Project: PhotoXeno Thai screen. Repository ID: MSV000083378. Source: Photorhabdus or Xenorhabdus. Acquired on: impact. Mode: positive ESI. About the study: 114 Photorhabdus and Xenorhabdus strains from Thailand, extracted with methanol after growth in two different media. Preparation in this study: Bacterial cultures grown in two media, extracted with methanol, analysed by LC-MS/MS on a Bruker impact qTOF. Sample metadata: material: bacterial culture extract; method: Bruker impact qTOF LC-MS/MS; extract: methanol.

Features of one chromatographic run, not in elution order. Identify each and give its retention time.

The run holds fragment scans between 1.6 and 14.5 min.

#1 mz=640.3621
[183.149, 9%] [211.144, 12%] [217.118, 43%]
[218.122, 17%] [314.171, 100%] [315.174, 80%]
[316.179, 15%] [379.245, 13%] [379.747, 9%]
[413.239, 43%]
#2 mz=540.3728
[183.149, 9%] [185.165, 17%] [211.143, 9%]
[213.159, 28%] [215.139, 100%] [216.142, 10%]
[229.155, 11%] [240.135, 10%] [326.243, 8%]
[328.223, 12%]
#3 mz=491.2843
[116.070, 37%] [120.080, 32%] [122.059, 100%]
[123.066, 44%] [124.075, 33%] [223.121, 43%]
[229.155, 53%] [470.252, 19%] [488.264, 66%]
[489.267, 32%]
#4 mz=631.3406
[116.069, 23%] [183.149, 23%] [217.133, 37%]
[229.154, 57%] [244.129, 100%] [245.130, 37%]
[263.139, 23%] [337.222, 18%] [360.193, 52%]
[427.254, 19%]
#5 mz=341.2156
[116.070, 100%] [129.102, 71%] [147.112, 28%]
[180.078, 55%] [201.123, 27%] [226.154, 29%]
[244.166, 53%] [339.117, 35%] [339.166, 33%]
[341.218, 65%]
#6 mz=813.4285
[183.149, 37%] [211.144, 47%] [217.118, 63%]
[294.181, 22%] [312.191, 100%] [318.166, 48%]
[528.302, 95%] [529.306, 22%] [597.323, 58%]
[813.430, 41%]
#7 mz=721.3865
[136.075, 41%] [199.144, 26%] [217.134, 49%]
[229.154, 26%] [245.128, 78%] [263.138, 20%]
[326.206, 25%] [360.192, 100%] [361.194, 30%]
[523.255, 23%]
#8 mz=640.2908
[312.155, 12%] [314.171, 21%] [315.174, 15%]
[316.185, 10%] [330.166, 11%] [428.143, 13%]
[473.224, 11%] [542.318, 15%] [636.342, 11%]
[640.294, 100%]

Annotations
1 (640.3621): Likely formula C29H49N7O9 ([M+H]+, ion C29H50N7O9+). Likely class: Polypeptides. RT 280 s.
Peaks: m/z 183.149 C10H19N2O+; m/z 211.144 C11H19N2O2+
2 (540.3728): Likely formula C27H49N5O6 ([M+H]+, ion C27H50N5O6+). RT 343 s.
Peaks: m/z 183.149 C10H19N2O+; m/z 185.165 C10H21N2O+; m/z 211.143 C11H19N2O2+; m/z 213.159 C11H21N2O2+; m/z 326.243 C17H32N3O3+; m/z 328.223 C16H30N3O4+
3 (491.2843): The ion is C25H39N4O6+. Another ion of the same compound would help confirm this. RT 322 s.
Peaks: m/z 116.070 C5H10NO2+; m/z 122.059 C7H8NO+; m/z 124.075 C7H10NO+; m/z 223.121 C15H15N2+
4 (631.3406): Likely formula C31H46N6O8 ([M+H]+, ion C31H47N6O8+). RT 345 s.
Peaks: m/z 116.069 C5H10NO2+; m/z 183.149 C10H19N2O+; m/z 217.133 C13H17N2O+; m/z 229.154 C11H21N2O3+; m/z 244.129 C10H18N3O4+
5 (341.2156): Likely formula C16H28N4O4 ([M+H]+, ion C16H29N4O4+). RT 217 s.
Peaks: m/z 116.070 C5H10NO2+; m/z 129.102 C6H13N2O+; m/z 147.112 C6H15N2O2+; m/z 201.123 C9H17N2O3+; m/z 226.154 C11H20N3O2+; m/z 341.218 precursor
Chance of each structure for C16H28N4O4 [M+H]+: Pro-Lys-Pro, NCCCCC(NC(=O)C1CCCN1)C(=O)N1CCCC1C(=O)O 44%; prolylprolyllysine, NCCCCC(NC(=O)C1CCCN1C(=O)C1CCCN1)C(=O)O 5%; none of these 51%
6 (813.4285): Likely formula C36H60N8O13 ([M+H]+, ion C36H61N8O13+). RT 271 s.
Peaks: m/z 183.149 C10H19N2O+; m/z 211.144 C11H19N2O2+; m/z 813.430 precursor
7 (721.3865): Likely formula C38H52N6O8 ([M+H]+, ion C38H53N6O8+). Likely class: Polypeptides. RT 344 s.
Peaks: m/z 136.075 C8H10NO+; m/z 199.144 C10H19N2O2+; m/z 217.134 C13H17N2O+; m/z 229.154 C11H21N2O3+; m/z 263.138 C14H19N2O3+; m/z 523.255 C28H35N4O6+
8 (640.2908): The ion is C30H43N5NaO9+. Another ion of the same compound would help confirm this. RT 274 s.
